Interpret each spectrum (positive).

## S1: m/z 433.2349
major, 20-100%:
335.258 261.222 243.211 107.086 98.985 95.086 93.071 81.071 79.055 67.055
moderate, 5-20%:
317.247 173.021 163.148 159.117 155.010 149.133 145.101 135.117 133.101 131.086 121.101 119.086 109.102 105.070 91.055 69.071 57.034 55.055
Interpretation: Likely formula C21H37O7P ([M+H]+, ion C21H38O7P+). Class: Glycerophospholipids. Energy setting: 27.5.
Assigned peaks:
m/z 55.055 C4H7+
m/z 57.034 C3H5O+
m/z 67.055 C5H7+
m/z 69.071 C5H9+
m/z 79.055 C6H7+
m/z 81.071 C6H9+
m/z 91.055 C7H7+
m/z 93.071 C7H9+
m/z 95.086 C7H11+
m/z 98.985 H4O4P+
m/z 105.070 C8H9+
m/z 107.086 C8H11+
m/z 109.102 C8H13+
m/z 119.086 C9H11+
m/z 121.101 C9H13+
m/z 131.086 C10H11+
m/z 133.101 C10H13+
m/z 135.117 C10H15+
m/z 145.101 C11H13+
m/z 149.133 C11H17+
m/z 155.010 C3H8O5P+
m/z 159.117 C12H15+
m/z 163.148 C12H19+
m/z 173.021 C3H10O6P+
m/z 243.211 C18H27+
m/z 261.222 C18H29O+
m/z 335.258 C21H35O3+ (H3PO4 lost)

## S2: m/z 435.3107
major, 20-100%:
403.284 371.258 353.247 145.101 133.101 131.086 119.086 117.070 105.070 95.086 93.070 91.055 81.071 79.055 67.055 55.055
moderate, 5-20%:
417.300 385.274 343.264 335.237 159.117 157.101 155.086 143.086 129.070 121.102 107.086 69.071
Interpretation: Best ion formula, uncertain: C26H43O5+. Energy setting: 27.5.
Assigned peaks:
m/z 55.055 C4H7+
m/z 67.055 C5H7+
m/z 69.071 C5H9+
m/z 79.055 C6H7+
m/z 81.071 C6H9+
m/z 91.055 C7H7+
m/z 93.070 C7H9+
m/z 95.086 C7H11+
m/z 105.070 C8H9+
m/z 107.086 C8H11+
m/z 117.070 C9H9+
m/z 119.086 C9H11+
m/z 121.102 C9H13+
m/z 129.070 C10H9+
m/z 131.086 C10H11+
m/z 133.101 C10H13+
m/z 143.086 C11H11+
m/z 145.101 C11H13+
m/z 155.086 C12H11+
m/z 157.101 C12H13+
m/z 159.117 C12H15+
m/z 335.237 C24H31O+
m/z 343.264 C23H35O2+ (C3H8O3 lost)
m/z 353.247 C24H33O2+ (C2H10O3 lost)
m/z 371.258 C24H35O3+ (C2H8O2 lost)
m/z 385.274 C25H37O3+ (CH6O2 lost)
m/z 403.284 C25H39O4+ (CH4O lost)
m/z 417.300 C26H41O4+ (H2O lost)

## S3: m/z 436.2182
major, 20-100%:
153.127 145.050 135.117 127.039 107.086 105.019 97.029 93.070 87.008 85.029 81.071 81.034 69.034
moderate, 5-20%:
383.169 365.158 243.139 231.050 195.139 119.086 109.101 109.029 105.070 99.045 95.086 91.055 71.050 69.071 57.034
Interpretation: Likely formula C19H30O10 ([M+NH4]+, ion C19H34NO10+). Energy setting: 27.5.
Assigned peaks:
m/z 57.034 C3H5O+
m/z 69.034 C4H5O+
m/z 69.071 C5H9+
m/z 71.050 C4H7O+
m/z 81.034 C5H5O+
m/z 81.071 C6H9+
m/z 85.029 C4H5O2+
m/z 87.008 C3H3O3+
m/z 91.055 C7H7+
m/z 93.070 C7H9+
m/z 95.086 C7H11+
m/z 97.029 C5H5O2+
m/z 99.045 C5H7O2+
m/z 105.019 C3H5O4+
m/z 105.070 C8H9+
m/z 107.086 C8H11+
m/z 109.029 C6H5O2+
m/z 109.101 C8H13+
m/z 119.086 C9H11+
m/z 127.039 C6H7O3+
m/z 135.117 C10H15+
m/z 145.050 C6H9O4+
m/z 153.127 C10H17O+
m/z 195.139 C12H19O2+
m/z 231.050 C9H11O7+
m/z 243.139 C16H19O2+

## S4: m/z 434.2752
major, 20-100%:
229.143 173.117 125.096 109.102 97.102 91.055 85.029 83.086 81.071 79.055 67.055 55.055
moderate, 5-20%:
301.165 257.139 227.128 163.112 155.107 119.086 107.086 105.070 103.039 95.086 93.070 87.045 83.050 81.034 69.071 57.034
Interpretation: Likely formula C21H36O8 ([M+NH4]+, ion C21H40NO8+). Energy setting: 27.5.
Assigned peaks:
m/z 55.055 C4H7+
m/z 57.034 C3H5O+
m/z 67.055 C5H7+
m/z 69.071 C5H9+
m/z 79.055 C6H7+
m/z 81.034 C5H5O+
m/z 81.071 C6H9+
m/z 83.050 C5H7O+
m/z 83.086 C6H11+
m/z 85.029 C4H5O2+
m/z 87.045 C4H7O2+
m/z 91.055 C7H7+
m/z 93.070 C7H9+
m/z 95.086 C7H11+
m/z 97.102 C7H13+
m/z 103.039 C4H7O3+
m/z 105.070 C8H9+
m/z 107.086 C8H11+
m/z 109.102 C8H13+
m/z 119.086 C9H11+
m/z 125.096 C8H13O+
m/z 155.107 C9H15O2+
m/z 163.112 C11H15O+
m/z 173.117 C9H17O3+
m/z 227.128 C12H19O4+
m/z 229.143 C12H21O4+
m/z 257.139 C13H21O5+
m/z 301.165 C15H25O6+

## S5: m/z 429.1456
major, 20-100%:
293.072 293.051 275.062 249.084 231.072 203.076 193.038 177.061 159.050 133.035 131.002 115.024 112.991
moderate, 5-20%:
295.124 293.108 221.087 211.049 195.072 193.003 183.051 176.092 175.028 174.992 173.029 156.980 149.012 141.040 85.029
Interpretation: Not annotated. Energy setting: 27.5.

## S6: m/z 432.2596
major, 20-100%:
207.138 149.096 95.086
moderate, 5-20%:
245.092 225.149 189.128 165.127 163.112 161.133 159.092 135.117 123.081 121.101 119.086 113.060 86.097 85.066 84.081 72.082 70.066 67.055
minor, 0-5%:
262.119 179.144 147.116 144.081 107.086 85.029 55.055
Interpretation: Likely formula C21H34O8 ([M+NH4]+, ion C21H38NO8+). Energy setting: 27.5.
Assigned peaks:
m/z 55.055 C4H7+
m/z 67.055 C5H7+
m/z 85.029 C4H5O2+
m/z 85.066 C5H9O+
m/z 95.086 C7H11+
m/z 107.086 C8H11+
m/z 113.060 C6H9O2+
m/z 119.086 C9H11+
m/z 121.101 C9H13+
m/z 123.081 C8H11O+
m/z 135.117 C10H15+
m/z 147.116 C11H15+
m/z 149.096 C10H13O+
m/z 161.133 C12H17+
m/z 163.112 C11H15O+
m/z 165.127 C11H17O+
m/z 179.144 C12H19O+
m/z 189.128 C13H17O+
m/z 207.138 C13H19O2+
m/z 225.149 C13H21O3+

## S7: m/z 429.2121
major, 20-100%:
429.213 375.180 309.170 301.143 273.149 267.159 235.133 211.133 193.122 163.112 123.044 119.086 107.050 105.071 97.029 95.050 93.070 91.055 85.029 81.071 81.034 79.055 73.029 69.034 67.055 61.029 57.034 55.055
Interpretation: Composition C21H33O9+; not identified further. Energy setting: 27.5.
Assigned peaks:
m/z 55.055 C4H7+
m/z 57.034 C3H5O+
m/z 61.029 C2H5O2+
m/z 67.055 C5H7+
m/z 69.034 C4H5O+
m/z 73.029 C3H5O2+
m/z 79.055 C6H7+
m/z 81.034 C5H5O+
m/z 81.071 C6H9+
m/z 85.029 C4H5O2+
m/z 91.055 C7H7+
m/z 93.070 C7H9+
m/z 95.050 C6H7O+
m/z 97.029 C5H5O2+
m/z 105.071 C8H9+
m/z 107.050 C7H7O+
m/z 119.086 C9H11+
m/z 123.044 C7H7O2+
m/z 163.112 C11H15O+
m/z 193.122 C12H17O2+
m/z 211.133 C12H19O3+
m/z 235.133 C14H19O3+
m/z 267.159 C15H23O4+
m/z 301.143 C18H21O4+
m/z 309.170 C17H25O5+
m/z 375.180 C21H27O6+ (3 H2O lost)
m/z 429.213 precursor

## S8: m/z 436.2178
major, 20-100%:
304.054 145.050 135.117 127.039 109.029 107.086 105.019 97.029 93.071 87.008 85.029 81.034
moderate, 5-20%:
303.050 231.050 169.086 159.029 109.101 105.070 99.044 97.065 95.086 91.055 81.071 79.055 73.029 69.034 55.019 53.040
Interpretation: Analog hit: 2-[(2E)-4-hydroxy-3,7-dimethylocta-2,6-dienoxy]-6-(hydroxymethyl)oxane-3,4,5-triol | CC(C)=CCC(O)C(C)=CCOC1OC(CO)C(O)C(O)C1O | [M+NH4]+ | delta +86.0004 | +C3H2O3. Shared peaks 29, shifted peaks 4. Likely C19H30O10, observed as [M+NH4]+. The link is tentative. Energy setting: 27.5.
Assigned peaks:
m/z 53.040 C4H5+
m/z 55.019 C3H3O+
m/z 69.034 C4H5O+
m/z 73.029 C3H5O2+
m/z 79.055 C6H7+
m/z 81.034 C5H5O+
m/z 81.071 C6H9+
m/z 85.029 C4H5O2+
m/z 91.055 C7H7+
m/z 93.071 C7H9+
m/z 95.086 C7H11+
m/z 97.029 C5H5O2+
m/z 97.065 C6H9O+
m/z 105.070 C8H9+
m/z 107.086 C8H11+
m/z 109.029 C6H5O2+
m/z 109.101 C8H13+
m/z 127.039 C6H7O3+
m/z 135.117 C10H15+
m/z 145.050 C6H9O4+
m/z 159.029 C6H7O5+
m/z 231.050 C9H11O7+

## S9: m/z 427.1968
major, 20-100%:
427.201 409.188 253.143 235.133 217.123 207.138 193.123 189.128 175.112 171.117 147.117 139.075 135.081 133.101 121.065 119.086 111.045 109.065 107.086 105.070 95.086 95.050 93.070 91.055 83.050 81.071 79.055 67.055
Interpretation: Likely formula C21H30O9 ([M+H]+, ion C21H31O9+). Energy setting: 27.5.
Assigned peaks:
m/z 67.055 C5H7+
m/z 79.055 C6H7+
m/z 81.071 C6H9+
m/z 83.050 C5H7O+
m/z 91.055 C7H7+
m/z 93.070 C7H9+
m/z 95.050 C6H7O+
m/z 95.086 C7H11+
m/z 105.070 C8H9+
m/z 107.086 C8H11+
m/z 109.065 C7H9O+
m/z 111.045 C6H7O2+
m/z 119.086 C9H11+
m/z 121.065 C8H9O+
m/z 133.101 C10H13+
m/z 135.081 C9H11O+
m/z 139.075 C8H11O2+
m/z 147.117 C11H15+
m/z 171.117 C13H15+
m/z 175.112 C12H15O+
m/z 189.128 C13H17O+
m/z 193.123 C12H17O2+
m/z 207.138 C13H19O2+
m/z 217.123 C14H17O2+
m/z 235.133 C14H19O3+
m/z 253.143 C14H21O4+
m/z 409.188 C21H29O8+ (H2O lost)
m/z 427.201 precursor

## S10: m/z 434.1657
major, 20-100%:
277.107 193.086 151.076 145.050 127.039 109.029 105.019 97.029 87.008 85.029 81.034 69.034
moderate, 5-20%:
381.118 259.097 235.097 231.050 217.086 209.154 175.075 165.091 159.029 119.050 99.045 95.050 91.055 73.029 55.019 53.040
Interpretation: Composition C18H28NO11+; not identified further. Energy setting: 27.5.
Assigned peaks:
m/z 53.040 C4H5+
m/z 55.019 C3H3O+
m/z 69.034 C4H5O+
m/z 73.029 C3H5O2+
m/z 81.034 C5H5O+
m/z 85.029 C4H5O2+
m/z 87.008 C3H3O3+
m/z 91.055 C7H7+
m/z 95.050 C6H7O+
m/z 97.029 C5H5O2+
m/z 99.045 C5H7O2+
m/z 105.019 C3H5O4+
m/z 109.029 C6H5O2+
m/z 119.050 C8H7O+
m/z 127.039 C6H7O3+
m/z 145.050 C6H9O4+
m/z 151.076 C9H11O2+
m/z 159.029 C6H7O5+
m/z 165.091 C10H13O2+
m/z 175.075 C11H11O2+
m/z 193.086 C11H13O3+
m/z 209.154 C13H21O2+
m/z 217.086 C13H13O3+
m/z 231.050 C9H11O7+
m/z 235.097 C13H15O4+
m/z 259.097 C15H15O4+
m/z 277.107 C15H17O5+
m/z 381.118 C18H21O9+ (2 H2O + NH3 lost)

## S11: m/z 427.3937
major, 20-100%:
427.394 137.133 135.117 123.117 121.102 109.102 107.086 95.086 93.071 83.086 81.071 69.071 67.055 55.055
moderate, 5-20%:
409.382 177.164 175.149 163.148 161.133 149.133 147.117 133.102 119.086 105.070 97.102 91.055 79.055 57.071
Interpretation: Likely formula C30H50O ([M+H]+, ion C30H51O+). Class: Prenol lipids. Energy setting: 27.5.
Assigned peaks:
m/z 55.055 C4H7+
m/z 57.071 C4H9+
m/z 67.055 C5H7+
m/z 69.071 C5H9+
m/z 79.055 C6H7+
m/z 81.071 C6H9+
m/z 83.086 C6H11+
m/z 91.055 C7H7+
m/z 93.071 C7H9+
m/z 95.086 C7H11+
m/z 97.102 C7H13+
m/z 105.070 C8H9+
m/z 107.086 C8H11+
m/z 109.102 C8H13+
m/z 119.086 C9H11+
m/z 121.102 C9H13+
m/z 123.117 C9H15+
m/z 133.102 C10H13+
m/z 135.117 C10H15+
m/z 137.133 C10H17+
m/z 147.117 C11H15+
m/z 149.133 C11H17+
m/z 161.133 C12H17+
m/z 163.148 C12H19+
m/z 175.149 C13H19+
m/z 177.164 C13H21+
m/z 427.394 precursor
Chance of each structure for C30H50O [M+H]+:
Friedelin, CC1C(=O)CCC2C1(C)CCC1C2(C)CCC2(C)C3CC(C)(C)CCC3(C)CCC12C, p=48%
Germanicol, CC1(C)C=C2C3CCC4C5(C)CCC(O)C(C)(C)C5CCC4(C)C3(C)CCC2(C)CC1, p=8%
CC1C(=O)CCC2C1(C)CCC1(C)C3(C)CCC4(C)CCC(C)(C)CC4C3CCC21C, p=5%
CC1CC(C)(C)CC2C1CCC1(C)C3CCC4(C)C(C)C(=O)CCC4C3(C)CCC21C, p=3%
something else, p=36%

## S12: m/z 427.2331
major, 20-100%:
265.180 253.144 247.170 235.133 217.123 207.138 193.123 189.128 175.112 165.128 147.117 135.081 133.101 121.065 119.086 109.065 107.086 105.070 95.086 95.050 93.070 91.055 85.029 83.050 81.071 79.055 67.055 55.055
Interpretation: Best ion formula, uncertain: C22H35O8+. Energy setting: 27.5.
Assigned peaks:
m/z 55.055 C4H7+
m/z 67.055 C5H7+
m/z 79.055 C6H7+
m/z 81.071 C6H9+
m/z 83.050 C5H7O+
m/z 85.029 C4H5O2+
m/z 91.055 C7H7+
m/z 93.070 C7H9+
m/z 95.050 C6H7O+
m/z 95.086 C7H11+
m/z 105.070 C8H9+
m/z 107.086 C8H11+
m/z 109.065 C7H9O+
m/z 119.086 C9H11+
m/z 121.065 C8H9O+
m/z 133.101 C10H13+
m/z 135.081 C9H11O+
m/z 147.117 C11H15+
m/z 165.128 C11H17O+
m/z 175.112 C12H15O+
m/z 189.128 C13H17O+
m/z 193.123 C12H17O2+
m/z 207.138 C13H19O2+
m/z 217.123 C14H17O2+
m/z 235.133 C14H19O3+
m/z 247.170 C16H23O2+
m/z 253.144 C14H21O4+
m/z 265.180 C16H25O3+

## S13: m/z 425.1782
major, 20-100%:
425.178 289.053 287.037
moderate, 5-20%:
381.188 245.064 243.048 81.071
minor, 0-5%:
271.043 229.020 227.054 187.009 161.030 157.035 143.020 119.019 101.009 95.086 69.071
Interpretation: Likely formula C19H30O9 ([M+Na]+, ion C19H30NaO9+). Energy setting: 27.5.
Assigned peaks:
m/z 81.071 C6H9+
m/z 143.020 C2H7O7+
m/z 243.048 C8H12NaO7+
m/z 245.064 C8H14NaO7+
m/z 287.037 C9H12NaO9+
m/z 289.053 C9H14NaO9+
m/z 425.178 precursor
Chance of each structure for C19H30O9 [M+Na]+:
C=CC(C)(CCC=C(C)C)OC1OC(COC(=O)CC(=O)O)C(O)C(O)C1O, p=49%
CC(C)=CCCC(C)=CCOC1OC(COC(=O)CC(=O)O)C(O)C(O)C1O, p=18%
something else, p=33%

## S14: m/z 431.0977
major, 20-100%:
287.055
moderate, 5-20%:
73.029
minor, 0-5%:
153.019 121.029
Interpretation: Composition C21H19O10+; not identified further. Class: Flavonoids. Energy setting: 27.5.
Assigned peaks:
m/z 73.029 C3H5O2+
m/z 153.019 C7H5O4+
m/z 287.055 C15H11O6+

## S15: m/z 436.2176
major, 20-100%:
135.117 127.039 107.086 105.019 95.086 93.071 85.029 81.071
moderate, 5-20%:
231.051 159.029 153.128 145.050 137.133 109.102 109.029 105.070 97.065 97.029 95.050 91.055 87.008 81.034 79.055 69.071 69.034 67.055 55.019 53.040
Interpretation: Level 3: related to the [M+NH4]+ ion of 2-[(2E)-4-hydroxy-3,7-dimethylocta-2,6-dienoxy]-6-(hydroxymethyl)oxane-3,4,5-triol, CC(C)=CCC(O)C(C)=CCOC1OC(CO)C(O)C(O)C1O, with +C3H2O3 (+86.0004 Da). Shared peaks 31, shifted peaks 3. Ion C19H34NO10+, neutral C19H30O10. Most simply a malonyl group added, position undetermined. Treat the relationship as a lead only. Energy setting: 27.5.
Assigned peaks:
m/z 53.040 C4H5+
m/z 55.019 C3H3O+
m/z 67.055 C5H7+
m/z 69.034 C4H5O+
m/z 69.071 C5H9+
m/z 79.055 C6H7+
m/z 81.034 C5H5O+
m/z 81.071 C6H9+
m/z 85.029 C4H5O2+
m/z 91.055 C7H7+
m/z 93.071 C7H9+
m/z 95.050 C6H7O+
m/z 95.086 C7H11+
m/z 97.029 C5H5O2+
m/z 97.065 C6H9O+
m/z 105.070 C8H9+
m/z 107.086 C8H11+
m/z 109.029 C6H5O2+
m/z 109.102 C8H13+
m/z 127.039 C6H7O3+
m/z 135.117 C10H15+
m/z 137.133 C10H17+
m/z 145.050 C6H9O4+
m/z 153.128 C10H17O+
m/z 159.029 C6H7O5+
m/z 231.051 C9H11O7+

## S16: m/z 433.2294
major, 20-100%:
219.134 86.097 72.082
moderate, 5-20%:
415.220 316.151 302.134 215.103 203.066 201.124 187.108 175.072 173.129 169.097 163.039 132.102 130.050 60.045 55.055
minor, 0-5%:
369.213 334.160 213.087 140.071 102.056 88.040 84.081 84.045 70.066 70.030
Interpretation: Likely formula C18H32N4O8 ([M+H]+, ion C18H33N4O8+). Class: Polypeptides. Energy setting: 27.5.
Assigned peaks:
m/z 55.055 C4H7+
m/z 60.045 C2H6NO+
m/z 70.066 C4H8N+
m/z 72.082 C4H10N+
m/z 84.045 C4H6NO+
m/z 86.097 C5H12N+
m/z 88.040 C3H6NO2+
m/z 130.050 C5H8NO3+
m/z 132.102 C6H14NO2+
m/z 163.039 C9H7O3+
m/z 169.097 C8H13N2O2+
m/z 173.129 C8H17N2O2+
m/z 175.072 C6H11N2O4+
m/z 187.108 C8H15N2O3+
m/z 201.124 C9H17N2O3+
m/z 203.066 C7H11N2O5+
m/z 215.103 C9H15N2O4+
m/z 219.134 C9H19N2O4+
m/z 316.151 C13H22N3O6+
m/z 415.220 C18H31N4O7+ (H2O lost)
Chance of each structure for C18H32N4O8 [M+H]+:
CC(C)CC(NC(=O)C(CO)NC(=O)C(CC(=O)O)NC(=O)C(N)C(C)C)C(=O)O (in silico), p=8%
CCC(C)C(NC(=O)C(CO)NC(=O)C(CC(=O)O)NC(=O)C(N)C(C)C)C(=O)O (in silico), p=4%
something else, p=88%

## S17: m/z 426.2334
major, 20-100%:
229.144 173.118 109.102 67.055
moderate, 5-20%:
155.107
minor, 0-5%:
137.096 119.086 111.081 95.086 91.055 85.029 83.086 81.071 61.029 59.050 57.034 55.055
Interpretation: Likely formula C18H32O10 ([M+NH4]+, ion C18H36NO10+). Energy setting: 27.5.
Assigned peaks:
m/z 67.055 C5H7+
m/z 81.071 C6H9+
m/z 109.102 C8H13+
m/z 155.107 C9H15O2+
m/z 173.118 C9H17O3+
m/z 229.144 C12H21O4+

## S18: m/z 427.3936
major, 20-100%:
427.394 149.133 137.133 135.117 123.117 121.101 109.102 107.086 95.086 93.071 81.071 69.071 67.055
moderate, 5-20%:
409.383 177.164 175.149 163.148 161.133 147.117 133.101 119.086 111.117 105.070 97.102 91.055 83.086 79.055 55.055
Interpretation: Likely formula C30H50O ([M+H]+, ion C30H51O+). Class: Prenol lipids. Energy setting: 27.5.
Assigned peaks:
m/z 55.055 C4H7+
m/z 67.055 C5H7+
m/z 69.071 C5H9+
m/z 79.055 C6H7+
m/z 81.071 C6H9+
m/z 83.086 C6H11+
m/z 91.055 C7H7+
m/z 93.071 C7H9+
m/z 95.086 C7H11+
m/z 97.102 C7H13+
m/z 105.070 C8H9+
m/z 107.086 C8H11+
m/z 109.102 C8H13+
m/z 111.117 C8H15+
m/z 119.086 C9H11+
m/z 121.101 C9H13+
m/z 123.117 C9H15+
m/z 133.101 C10H13+
m/z 135.117 C10H15+
m/z 137.133 C10H17+
m/z 147.117 C11H15+
m/z 149.133 C11H17+
m/z 161.133 C12H17+
m/z 163.148 C12H19+
m/z 175.149 C13H19+
m/z 177.164 C13H21+
m/z 409.383 C30H49+ (H2O lost)
m/z 427.394 precursor
Chance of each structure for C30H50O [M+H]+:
Friedelin, CC1C(=O)CCC2C1(C)CCC1C2(C)CCC2(C)C3CC(C)(C)CCC3(C)CCC12C, p=48%
Germanicol, CC1(C)C=C2C3CCC4C5(C)CCC(O)C(C)(C)C5CCC4(C)C3(C)CCC2(C)CC1, p=8%
CC1C(=O)CCC2C1(C)CCC1(C)C3(C)CCC4(C)CCC(C)(C)CC4C3CCC21C, p=5%
CC1CC(C)(C)CC2C1CCC1(C)C3CCC4(C)C(C)C(=O)CCC4C3(C)CCC21C, p=3%
something else, p=36%

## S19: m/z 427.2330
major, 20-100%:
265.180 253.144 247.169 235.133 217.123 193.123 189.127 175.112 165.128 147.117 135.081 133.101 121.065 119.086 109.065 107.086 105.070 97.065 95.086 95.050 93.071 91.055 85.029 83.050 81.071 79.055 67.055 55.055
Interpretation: Best ion formula, uncertain: C22H35O8+. Energy setting: 27.5.
Assigned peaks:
m/z 55.055 C4H7+
m/z 67.055 C5H7+
m/z 79.055 C6H7+
m/z 81.071 C6H9+
m/z 83.050 C5H7O+
m/z 85.029 C4H5O2+
m/z 91.055 C7H7+
m/z 93.071 C7H9+
m/z 95.050 C6H7O+
m/z 95.086 C7H11+
m/z 97.065 C6H9O+
m/z 105.070 C8H9+
m/z 107.086 C8H11+
m/z 109.065 C7H9O+
m/z 119.086 C9H11+
m/z 121.065 C8H9O+
m/z 133.101 C10H13+
m/z 135.081 C9H11O+
m/z 147.117 C11H15+
m/z 165.128 C11H17O+
m/z 175.112 C12H15O+
m/z 189.127 C13H17O+
m/z 193.123 C12H17O2+
m/z 217.123 C14H17O2+
m/z 235.133 C14H19O3+
m/z 247.169 C16H23O2+
m/z 253.144 C14H21O4+
m/z 265.180 C16H25O3+

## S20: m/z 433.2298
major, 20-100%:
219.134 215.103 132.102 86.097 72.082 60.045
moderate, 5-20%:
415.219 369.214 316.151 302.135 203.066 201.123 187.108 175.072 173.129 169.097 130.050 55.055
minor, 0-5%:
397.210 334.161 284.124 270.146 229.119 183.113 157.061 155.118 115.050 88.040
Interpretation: Likely formula C18H32N4O8 ([M+H]+, ion C18H33N4O8+). Class: Polypeptides. Energy setting: 27.5.
Assigned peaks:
m/z 55.055 C4H7+
m/z 60.045 C2H6NO+
m/z 72.082 C4H10N+
m/z 86.097 C5H12N+
m/z 88.040 C3H6NO2+
m/z 130.050 C5H8NO3+
m/z 132.102 C6H14NO2+
m/z 169.097 C8H13N2O2+
m/z 173.129 C8H17N2O2+
m/z 175.072 C6H11N2O4+
m/z 187.108 C8H15N2O3+
m/z 201.123 C9H17N2O3+
m/z 203.066 C7H11N2O5+
m/z 215.103 C9H15N2O4+
m/z 219.134 C9H19N2O4+
m/z 302.135 C12H20N3O6+
m/z 316.151 C13H22N3O6+
m/z 334.161 C13H24N3O7+ (C5H9NO lost)
m/z 369.214 C17H29N4O5+ (CH2O2 + H2O lost)
m/z 415.219 C18H31N4O7+ (H2O lost)
Chance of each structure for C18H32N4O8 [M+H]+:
CC(C)CC(NC(=O)C(CO)NC(=O)C(CC(=O)O)NC(=O)C(N)C(C)C)C(=O)O (in silico), p=8%
CCC(C)C(NC(=O)C(CO)NC(=O)C(CC(=O)O)NC(=O)C(N)C(C)C)C(=O)O (in silico), p=4%
something else, p=88%

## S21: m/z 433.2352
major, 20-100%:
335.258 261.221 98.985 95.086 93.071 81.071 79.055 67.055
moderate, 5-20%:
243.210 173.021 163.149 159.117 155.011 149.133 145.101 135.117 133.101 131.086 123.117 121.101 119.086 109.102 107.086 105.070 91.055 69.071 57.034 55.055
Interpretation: Likely formula C21H37O7P ([M+H]+, ion C21H38O7P+). Class: Glycerophospholipids. Energy setting: 27.5.
Assigned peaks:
m/z 55.055 C4H7+
m/z 57.034 C3H5O+
m/z 67.055 C5H7+
m/z 69.071 C5H9+
m/z 79.055 C6H7+
m/z 81.071 C6H9+
m/z 91.055 C7H7+
m/z 93.071 C7H9+
m/z 95.086 C7H11+
m/z 98.985 H4O4P+
m/z 105.070 C8H9+
m/z 107.086 C8H11+
m/z 109.102 C8H13+
m/z 119.086 C9H11+
m/z 121.101 C9H13+
m/z 123.117 C9H15+
m/z 131.086 C10H11+
m/z 133.101 C10H13+
m/z 135.117 C10H15+
m/z 145.101 C11H13+
m/z 149.133 C11H17+
m/z 155.011 C3H8O5P+
m/z 159.117 C12H15+
m/z 163.149 C12H19+
m/z 173.021 C3H10O6P+
m/z 261.221 C18H29O+
m/z 335.258 C21H35O3+ (H3PO4 lost)

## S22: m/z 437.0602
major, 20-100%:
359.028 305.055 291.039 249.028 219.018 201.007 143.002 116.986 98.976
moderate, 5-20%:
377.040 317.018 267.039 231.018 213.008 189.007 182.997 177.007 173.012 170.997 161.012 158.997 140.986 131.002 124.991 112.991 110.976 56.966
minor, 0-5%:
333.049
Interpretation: No confident match or formula. Energy setting: 27.5.

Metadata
Species named by the depositors: Calystegia hederacea
MS platform: Q Exactive
Data set: Reference metabolome of Calystegia hederacea, several tissues, redundant spectra removed
